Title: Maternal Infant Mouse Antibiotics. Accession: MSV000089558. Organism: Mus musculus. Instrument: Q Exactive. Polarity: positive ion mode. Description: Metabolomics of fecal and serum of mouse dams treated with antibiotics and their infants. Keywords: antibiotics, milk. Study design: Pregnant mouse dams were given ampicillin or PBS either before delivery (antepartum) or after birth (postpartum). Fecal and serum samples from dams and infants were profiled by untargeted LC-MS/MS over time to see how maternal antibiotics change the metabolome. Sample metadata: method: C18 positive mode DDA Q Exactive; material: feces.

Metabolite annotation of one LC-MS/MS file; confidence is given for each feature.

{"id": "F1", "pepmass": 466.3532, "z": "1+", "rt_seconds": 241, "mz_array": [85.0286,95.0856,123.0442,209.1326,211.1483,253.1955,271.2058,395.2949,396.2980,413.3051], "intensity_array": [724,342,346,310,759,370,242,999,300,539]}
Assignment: Level 3: CAR 20:3;O | C27H47NO5 | [M+H]+.
Annotated peaks: m/z 85.0286 C4H5O2+; m/z 95.0856 C7H11+; m/z 123.0442 C7H7O2+; m/z 209.1326 C16H17+; m/z 211.1483 C16H19+; m/z 253.1955 C19H25+; m/z 395.2949 C27H39O2+ (loss of H9NO3); m/z 413.3051 C27H41O3+ (loss of 2 H2O + NH3)

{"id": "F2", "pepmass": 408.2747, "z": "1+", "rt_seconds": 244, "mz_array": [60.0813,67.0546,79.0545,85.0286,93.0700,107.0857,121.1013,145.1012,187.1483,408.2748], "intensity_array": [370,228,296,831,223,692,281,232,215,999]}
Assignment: [M+H]+ of CAR 16:4;O, C23H37NO5 (rule-based lipid annotation).
Annotated peaks: m/z 60.0813 C3H10N+; m/z 67.0546 C5H7+; m/z 79.0545 C6H7+; m/z 85.0286 C4H5O2+; m/z 93.0700 C7H9+; m/z 107.0857 C8H11+; m/z 121.1013 C9H13+; m/z 145.1012 C11H13+; m/z 187.1483 C14H19+; m/z 408.2748 C23H38NO5+ (precursor)

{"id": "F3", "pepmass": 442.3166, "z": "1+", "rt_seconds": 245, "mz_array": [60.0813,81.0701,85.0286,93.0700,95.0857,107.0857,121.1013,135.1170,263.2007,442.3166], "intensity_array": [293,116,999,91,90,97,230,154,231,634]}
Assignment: Fragments are those of a acylcarnitine. Mass fits CAR 17:2;O2, C24H43NO6, as [M+H]+.
Annotated peaks: m/z 60.0813 C3H10N+; m/z 81.0701 C6H9+; m/z 85.0286 C4H5O2+; m/z 93.0700 C7H9+; m/z 95.0857 C7H11+; m/z 107.0857 C8H11+; m/z 121.1013 C9H13+; m/z 135.1170 C10H15+; m/z 263.2007 C17H27O2+; m/z 442.3166 C24H44NO6+ (precursor)

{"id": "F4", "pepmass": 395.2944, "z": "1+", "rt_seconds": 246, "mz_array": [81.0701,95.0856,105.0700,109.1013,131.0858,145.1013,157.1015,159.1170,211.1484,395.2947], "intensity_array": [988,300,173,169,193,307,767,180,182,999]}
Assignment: Ion formula C27H39O2+; adduct and structure open. Class: Steroids and steroid derivatives. May be an in-source fragment.
Annotated peaks: m/z 81.0701 C6H9+; m/z 95.0856 C7H11+; m/z 105.0700 C8H9+; m/z 109.1013 C8H13+; m/z 131.0858 C10H11+; m/z 145.1013 C11H13+; m/z 157.1015 C12H13+; m/z 159.1170 C12H15+; m/z 211.1484 C16H19+; m/z 395.2947 C27H39O2+ (precursor)

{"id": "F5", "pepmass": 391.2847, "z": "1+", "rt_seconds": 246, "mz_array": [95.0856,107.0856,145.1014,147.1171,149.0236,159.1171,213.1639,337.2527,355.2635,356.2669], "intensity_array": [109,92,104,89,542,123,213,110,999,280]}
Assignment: Ion formula C24H39O4+; adduct and structure open.
Annotated peaks: m/z 95.0856 C7H11+; m/z 107.0856 C8H11+; m/z 145.1014 C11H13+; m/z 147.1171 C11H15+; m/z 149.0236 C8H5O3+; m/z 159.1171 C12H15+; m/z 213.1639 C16H21+; m/z 337.2527 C24H33O+ (loss of 3 H2O); m/z 355.2635 C24H35O2+ (loss of 2 H2O)

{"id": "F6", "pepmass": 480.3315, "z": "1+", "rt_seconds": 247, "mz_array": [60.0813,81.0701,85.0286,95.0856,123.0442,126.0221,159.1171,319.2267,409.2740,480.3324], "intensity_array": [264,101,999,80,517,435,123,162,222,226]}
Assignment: Lipid: CAR 20:4;O2 (C27H45NO6, [M+H]+). Only the carbons, unsaturation and extra oxygens of the chain are known.
Annotated peaks: m/z 60.0813 C3H10N+; m/z 81.0701 C6H9+; m/z 85.0286 C4H5O2+; m/z 95.0856 C7H11+; m/z 123.0442 C7H7O2+; m/z 159.1171 C12H15+; m/z 319.2267 C20H31O3+; m/z 409.2740 C27H37O3+ (loss of H9NO3); m/z 480.3324 C27H46NO6+ (precursor)

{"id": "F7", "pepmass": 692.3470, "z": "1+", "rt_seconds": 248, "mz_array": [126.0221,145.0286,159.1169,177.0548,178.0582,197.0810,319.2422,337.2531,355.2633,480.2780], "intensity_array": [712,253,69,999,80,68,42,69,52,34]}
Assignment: C36H54NO10S+; most likely C36H53NO10S as [M+H]+. No structure assigned.
Annotated peaks: m/z 126.0221 C2H8NO3S+; m/z 145.0286 C9H5O2+; m/z 159.1169 C12H15+; m/z 177.0548 C10H9O3+; m/z 197.0810 C10H13O4+; m/z 319.2422 C24H31+; m/z 337.2531 C24H33O+; m/z 355.2633 C24H35O2+

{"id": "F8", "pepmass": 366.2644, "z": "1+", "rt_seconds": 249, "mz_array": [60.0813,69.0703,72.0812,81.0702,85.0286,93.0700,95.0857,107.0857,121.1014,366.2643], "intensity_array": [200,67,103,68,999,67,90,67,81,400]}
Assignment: Ion formula C21H36NO4+; adduct and structure open. Class: Fatty Acyls.
Annotated peaks: m/z 60.0813 C3H10N+; m/z 69.0703 C5H9+; m/z 72.0812 C4H10N+; m/z 81.0702 C6H9+; m/z 85.0286 C4H5O2+; m/z 93.0700 C7H9+; m/z 95.0857 C7H11+; m/z 107.0857 C8H11+; m/z 121.1014 C9H13+; m/z 366.2643 C21H36NO4+ (precursor)

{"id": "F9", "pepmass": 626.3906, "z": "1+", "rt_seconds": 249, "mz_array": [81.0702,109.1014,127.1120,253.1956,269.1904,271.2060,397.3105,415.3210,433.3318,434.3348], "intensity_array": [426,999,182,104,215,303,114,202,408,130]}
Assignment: C33H56NO10+; most likely C33H52O10 as [M+NH4]+. No structure assigned.
Annotated peaks: m/z 81.0702 C6H9+; m/z 109.1014 C8H13+; m/z 127.1120 C8H15O+; m/z 253.1956 C19H25+; m/z 269.1904 C19H25O+; m/z 271.2060 C19H27O+; m/z 397.3105 C27H41O2+; m/z 415.3210 C27H43O3+; m/z 433.3318 C27H45O4+

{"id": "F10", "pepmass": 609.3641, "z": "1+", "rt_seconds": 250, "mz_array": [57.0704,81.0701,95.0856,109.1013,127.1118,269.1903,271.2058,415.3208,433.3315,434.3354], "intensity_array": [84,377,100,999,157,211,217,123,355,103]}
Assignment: Ion formula C33H53O10+; adduct and structure open. Class: Steroids and steroid derivatives.
Annotated peaks: m/z 57.0704 C4H9+; m/z 81.0701 C6H9+; m/z 95.0856 C7H11+; m/z 109.1013 C8H13+; m/z 127.1118 C8H15O+; m/z 269.1903 C19H25O+; m/z 271.2058 C19H27O+; m/z 415.3208 C27H43O3+; m/z 433.3315 C27H45O4+

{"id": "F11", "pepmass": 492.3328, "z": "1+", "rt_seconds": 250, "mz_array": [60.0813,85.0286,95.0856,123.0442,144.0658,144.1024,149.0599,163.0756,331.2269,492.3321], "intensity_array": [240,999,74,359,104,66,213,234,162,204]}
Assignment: C28H46NO6+; most likely C28H45NO6 as [M+H]+. No structure assigned.
Annotated peaks: m/z 60.0813 C3H10N+; m/z 85.0286 C4H5O2+; m/z 95.0856 C7H11+; m/z 123.0442 C7H7O2+; m/z 144.0658 C6H10NO3+; m/z 144.1024 C7H14NO2+; m/z 149.0599 C9H9O2+; m/z 163.0756 C10H11O2+; m/z 331.2269 C21H31O3+; m/z 492.3321 C28H46NO6+ (precursor)
Possible structures for C28H45NO6 [M+H]+ (probability): C[N+](C)(C)CC(CC(=O)[O-])OC(=O)CCCCCC=CCCCCCCCc1cc(O)cc(O)c1 (in silico) (0.18); none of these (0.82)

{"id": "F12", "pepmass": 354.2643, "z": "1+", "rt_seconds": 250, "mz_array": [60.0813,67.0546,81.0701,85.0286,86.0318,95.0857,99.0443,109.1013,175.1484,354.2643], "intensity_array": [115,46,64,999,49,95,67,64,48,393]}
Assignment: acylcarnitine; CAR 13:2; C20H35NO4; [M+H]+. The chain is known only by its carbons and double bonds.
Annotated peaks: m/z 60.0813 C3H10N+; m/z 67.0546 C5H7+; m/z 81.0701 C6H9+; m/z 85.0286 C4H5O2+; m/z 95.0857 C7H11+; m/z 99.0443 C5H7O2+; m/z 109.1013 C8H13+; m/z 175.1484 C13H19+; m/z 354.2643 C20H36NO4+ (precursor)

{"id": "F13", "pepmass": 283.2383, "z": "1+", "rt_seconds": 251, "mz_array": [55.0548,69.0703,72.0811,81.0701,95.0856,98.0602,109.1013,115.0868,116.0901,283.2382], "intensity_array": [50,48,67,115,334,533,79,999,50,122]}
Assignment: Ion formula probably C16H31N2O2+.
Annotated peaks: m/z 55.0548 C4H7+; m/z 69.0703 C5H9+; m/z 72.0811 C4H10N+; m/z 81.0701 C6H9+; m/z 95.0856 C7H11+; m/z 98.0602 C5H8NO+; m/z 109.1013 C8H13+; m/z 115.0868 C5H11N2O+; m/z 283.2382 C16H31N2O2+ (precursor)

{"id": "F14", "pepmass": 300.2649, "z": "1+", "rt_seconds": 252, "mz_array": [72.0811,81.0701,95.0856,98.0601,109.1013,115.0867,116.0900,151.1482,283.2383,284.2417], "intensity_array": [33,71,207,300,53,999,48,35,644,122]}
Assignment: C16H34N3O2+; most likely C16H33N3O2 as [M+H]+. No structure assigned.
Annotated peaks: m/z 81.0701 C6H9+; m/z 95.0856 C7H11+; m/z 98.0601 C5H8NO+; m/z 109.1013 C8H13+; m/z 115.0867 C5H11N2O+; m/z 283.2383 C16H31N2O2+ (loss of NH3)
Possible structures for C16H33N3O2 [M+H]+ (probability): N-(1,5-diamino-1-oxopentan-2-yl)undecanamide, CCCCCCCCCCC(=O)NC(CCCN)C(N)=O (0.33); none of these (0.67)

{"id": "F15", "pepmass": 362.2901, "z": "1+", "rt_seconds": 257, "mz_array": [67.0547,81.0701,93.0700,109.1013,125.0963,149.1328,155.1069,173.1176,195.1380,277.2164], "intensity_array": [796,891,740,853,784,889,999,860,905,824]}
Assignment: Ion formula C19H40NO5+; adduct and structure open. Class: Fatty Acyls.
Annotated peaks: m/z 67.0547 C5H7+; m/z 81.0701 C6H9+; m/z 93.0700 C7H9+; m/z 109.1013 C8H13+; m/z 125.0963 C8H13O+; m/z 149.1328 C11H17+; m/z 155.1069 C9H15O2+; m/z 173.1176 C9H17O3+; m/z 195.1380 C12H19O2+; m/z 277.2164 C18H29O2+ (loss of CH11NO3)

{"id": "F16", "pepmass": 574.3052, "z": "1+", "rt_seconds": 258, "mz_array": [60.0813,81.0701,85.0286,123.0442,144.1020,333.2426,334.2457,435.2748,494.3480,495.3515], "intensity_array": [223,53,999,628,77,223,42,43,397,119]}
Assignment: C28H48NO9S+; most likely C28H47NO9S as [M+H]+. No structure assigned.
Annotated peaks: m/z 60.0813 C3H10N+; m/z 81.0701 C6H9+; m/z 85.0286 C4H5O2+; m/z 123.0442 C7H7O2+; m/z 144.1020 C7H14NO2+; m/z 333.2426 C21H33O3+; m/z 435.2748 C25H39O6+; m/z 494.3480 C28H48NO6+ (loss of SO3)
Possible structures for C28H47NO9S [M+H]+ (probability): C[N+](C)(C)CC(CC(=O)[O-])OC(=O)CCCCCCCCCCCCCCc1cc(O)cc(OS(=O)(=O)O)c1 (in silico) (0.22); none of these (0.78)

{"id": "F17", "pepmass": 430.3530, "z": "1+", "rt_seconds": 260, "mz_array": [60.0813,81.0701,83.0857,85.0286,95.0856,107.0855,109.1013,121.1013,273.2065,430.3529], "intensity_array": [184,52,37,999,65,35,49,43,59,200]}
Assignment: Fragments are those of a acylcarnitine. Mass fits CAR 17:0;O, C24H47NO5, as [M+H]+.
Annotated peaks: m/z 60.0813 C3H10N+; m/z 81.0701 C6H9+; m/z 85.0286 C4H5O2+; m/z 95.0856 C7H11+; m/z 109.1013 C8H13+; m/z 121.1013 C9H13+; m/z 273.2065 C15H29O4+; m/z 430.3529 C24H48NO5+ (precursor)

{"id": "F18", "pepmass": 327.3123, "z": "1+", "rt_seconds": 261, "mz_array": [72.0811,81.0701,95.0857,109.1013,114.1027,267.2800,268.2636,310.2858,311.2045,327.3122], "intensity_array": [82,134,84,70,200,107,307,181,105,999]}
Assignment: C18H39N4O+; most likely C18H38N4O as [M+H]+. No structure assigned.
Annotated peaks: m/z 72.0811 C4H10N+; m/z 81.0701 C6H9+; m/z 95.0857 C7H11+; m/z 109.1013 C8H13+; m/z 114.1027 C5H12N3+; m/z 267.2800 C17H35N2+ (loss of CH4N2O); m/z 268.2636 C17H34NO+ (loss of CH5N3); m/z 310.2858 C18H36N3O+ (loss of NH3); m/z 327.3122 C18H39N4O+ (precursor)

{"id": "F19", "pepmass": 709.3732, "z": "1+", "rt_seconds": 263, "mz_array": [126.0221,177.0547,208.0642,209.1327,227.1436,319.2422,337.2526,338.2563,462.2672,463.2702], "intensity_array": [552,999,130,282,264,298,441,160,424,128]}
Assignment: C36H57N2O10S+; most likely C36H53NO10S as [M+NH4]+. No structure assigned. Class: Steroids and steroid derivatives.
Annotated peaks: m/z 126.0221 C2H8NO3S+; m/z 177.0547 C10H9O3+; m/z 208.0642 C7H14NO4S+; m/z 227.1436 C16H19O+; m/z 462.2672 C26H40NO4S+

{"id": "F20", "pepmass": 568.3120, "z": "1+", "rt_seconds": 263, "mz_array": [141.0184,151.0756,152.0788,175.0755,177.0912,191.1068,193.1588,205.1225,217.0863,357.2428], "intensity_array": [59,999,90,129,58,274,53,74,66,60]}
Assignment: C29H46NO10+; most likely C29H42O10 as [M+NH4]+. No structure assigned.
Annotated peaks: m/z 141.0184 C6H5O4+; m/z 151.0756 C9H11O2+; m/z 175.0755 C11H11O2+; m/z 177.0912 C11H13O2+; m/z 191.1068 C12H15O2+; m/z 193.1588 C13H21O+; m/z 205.1225 C13H17O2+; m/z 217.0863 C13H13O3+; m/z 357.2428 C23H33O3+

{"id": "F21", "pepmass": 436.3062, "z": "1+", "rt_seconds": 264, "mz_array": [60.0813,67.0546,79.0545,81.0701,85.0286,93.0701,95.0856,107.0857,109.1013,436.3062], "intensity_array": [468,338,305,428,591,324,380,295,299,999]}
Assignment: Fragments are those of a acylcarnitine. Mass fits CAR 18:4;O, C25H41NO5, as [M+H]+. The places of the oxygens and of any double bond are not determined.
Annotated peaks: m/z 60.0813 C3H10N+; m/z 67.0546 C5H7+; m/z 79.0545 C6H7+; m/z 81.0701 C6H9+; m/z 85.0286 C4H5O2+; m/z 93.0701 C7H9+; m/z 95.0856 C7H11+; m/z 107.0857 C8H11+; m/z 109.1013 C8H13+; m/z 436.3062 C25H42NO5+ (precursor)

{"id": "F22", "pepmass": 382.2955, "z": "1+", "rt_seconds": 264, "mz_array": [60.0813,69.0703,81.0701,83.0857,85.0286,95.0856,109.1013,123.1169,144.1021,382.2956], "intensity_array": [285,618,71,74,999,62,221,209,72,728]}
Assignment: Level 3: related to CAR 18:2, with -C3H6 (-42.0470 Da). 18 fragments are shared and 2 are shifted. So [M+H]+ of C22H39NO4. Most simply C3H6 fewer (shorter chain), position undetermined. Treat the relationship as a lead only.
Annotated peaks: m/z 60.0813 C3H10N+; m/z 69.0703 C5H9+; m/z 81.0701 C6H9+; m/z 83.0857 C6H11+; m/z 85.0286 C4H5O2+; m/z 95.0856 C7H11+; m/z 109.1013 C8H13+; m/z 123.1169 C9H15+; m/z 144.1021 C7H14NO2+; m/z 382.2956 C22H40NO4+ (precursor)

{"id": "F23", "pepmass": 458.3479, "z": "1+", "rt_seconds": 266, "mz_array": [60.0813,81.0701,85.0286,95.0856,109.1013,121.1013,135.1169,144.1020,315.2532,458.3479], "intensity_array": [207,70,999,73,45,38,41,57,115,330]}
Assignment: Fragments are those of a acylcarnitine. Mass fits CAR 18:1;O2, C25H47NO6, as [M+H]+. The places of the oxygens and of any double bond are not determined.
Annotated peaks: m/z 60.0813 C3H10N+; m/z 81.0701 C6H9+; m/z 85.0286 C4H5O2+; m/z 95.0856 C7H11+; m/z 109.1013 C8H13+; m/z 135.1169 C10H15+; m/z 144.1020 C7H14NO2+; m/z 315.2532 C18H35O4+; m/z 458.3479 C25H48NO6+ (precursor)

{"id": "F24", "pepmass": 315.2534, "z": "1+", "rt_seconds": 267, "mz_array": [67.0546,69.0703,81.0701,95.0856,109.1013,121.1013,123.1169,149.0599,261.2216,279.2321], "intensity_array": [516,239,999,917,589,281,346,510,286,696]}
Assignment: C18H35O4+; most likely C18H34O4 as [M+H]+. No structure assigned.
Annotated peaks: m/z 67.0546 C5H7+; m/z 69.0703 C5H9+; m/z 81.0701 C6H9+; m/z 95.0856 C7H11+; m/z 109.1013 C8H13+; m/z 121.1013 C9H13+; m/z 123.1169 C9H15+; m/z 261.2216 C18H29O+ (loss of 3 H2O); m/z 279.2321 C18H31O2+ (loss of 2 H2O)
Possible structures for C18H34O4 [M+H]+ (probability): 18-hydroxy-(9,10)-epoxy-octadecanoate, O=C(O)CCCCCCCC1OC1CCCCCCCCO (0.10); none of these (0.90)

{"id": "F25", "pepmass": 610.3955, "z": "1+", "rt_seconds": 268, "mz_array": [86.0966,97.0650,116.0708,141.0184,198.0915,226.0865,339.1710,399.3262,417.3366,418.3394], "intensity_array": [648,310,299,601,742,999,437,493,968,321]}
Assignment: Ion formula C33H56NO9+; adduct and structure open. Class: Steroids and steroid derivatives.
Annotated peaks: m/z 97.0650 C6H9O+; m/z 141.0184 C6H5O4+; m/z 198.0915 C13H12NO+; m/z 226.0865 C14H12NO2+; m/z 399.3262 C27H43O2+; m/z 417.3366 C27H45O3+

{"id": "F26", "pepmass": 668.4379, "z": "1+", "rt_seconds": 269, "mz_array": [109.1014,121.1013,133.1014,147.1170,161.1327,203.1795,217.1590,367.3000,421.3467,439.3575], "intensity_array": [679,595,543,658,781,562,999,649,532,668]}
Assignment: C36H62NO10+; most likely C36H58O10 as [M+NH4]+. No structure assigned.
Annotated peaks: m/z 109.1014 C8H13+; m/z 121.1013 C9H13+; m/z 133.1014 C10H13+; m/z 147.1170 C11H15+; m/z 161.1327 C12H17+; m/z 203.1795 C15H23+; m/z 217.1590 C15H21O+; m/z 367.3000 C26H39O+; m/z 439.3575 C30H47O2+

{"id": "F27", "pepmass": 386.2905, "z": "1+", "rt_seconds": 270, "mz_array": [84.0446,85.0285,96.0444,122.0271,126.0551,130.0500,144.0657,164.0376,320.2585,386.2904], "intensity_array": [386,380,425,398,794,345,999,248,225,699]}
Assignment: Ion formula probably C21H40NO5+.
Annotated peaks: m/z 84.0446 C4H6NO+; m/z 85.0285 C4H5O2+; m/z 96.0444 C5H6NO+; m/z 126.0551 C6H8NO2+; m/z 130.0500 C5H8NO3+; m/z 144.0657 C6H10NO3+; m/z 320.2585 C20H34NO2+ (loss of CH6O3); m/z 386.2904 C21H40NO5+ (precursor)

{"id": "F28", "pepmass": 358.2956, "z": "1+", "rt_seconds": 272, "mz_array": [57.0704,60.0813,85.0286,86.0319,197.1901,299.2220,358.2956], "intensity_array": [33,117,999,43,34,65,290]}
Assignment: CAR 13:0, C20H39NO4, [M+H]+; acylcarnitine by its class-specific fragments.
Annotated peaks: m/z 60.0813 C3H10N+; m/z 85.0286 C4H5O2+; m/z 299.2220 C17H31O4+ (loss of C3H9N); m/z 358.2956 C20H40NO4+ (precursor)

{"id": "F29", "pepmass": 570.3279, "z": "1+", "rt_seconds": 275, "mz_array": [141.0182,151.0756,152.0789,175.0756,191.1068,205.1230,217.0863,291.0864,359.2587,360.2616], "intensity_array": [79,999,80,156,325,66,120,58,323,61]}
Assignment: C29H48NO10+; most likely C29H44O10 as [M+NH4]+. No structure assigned.
Annotated peaks: m/z 141.0182 C6H5O4+; m/z 151.0756 C9H11O2+; m/z 175.0756 C11H11O2+; m/z 191.1068 C12H15O2+; m/z 205.1230 C13H17O2+; m/z 217.0863 C13H13O3+; m/z 291.0864 C15H15O6+; m/z 359.2587 C23H35O3+

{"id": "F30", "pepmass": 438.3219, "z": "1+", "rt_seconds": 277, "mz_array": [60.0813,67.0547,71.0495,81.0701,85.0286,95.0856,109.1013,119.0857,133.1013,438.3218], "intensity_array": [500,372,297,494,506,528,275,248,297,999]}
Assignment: [M+H]+ of CAR 18:3;O, C25H43NO5 (rule-based lipid annotation).
Annotated peaks: m/z 60.0813 C3H10N+; m/z 67.0547 C5H7+; m/z 71.0495 C4H7O+; m/z 81.0701 C6H9+; m/z 85.0286 C4H5O2+; m/z 95.0856 C7H11+; m/z 109.1013 C8H13+; m/z 119.0857 C9H11+; m/z 133.1013 C10H13+; m/z 438.3218 C25H44NO5+ (precursor)
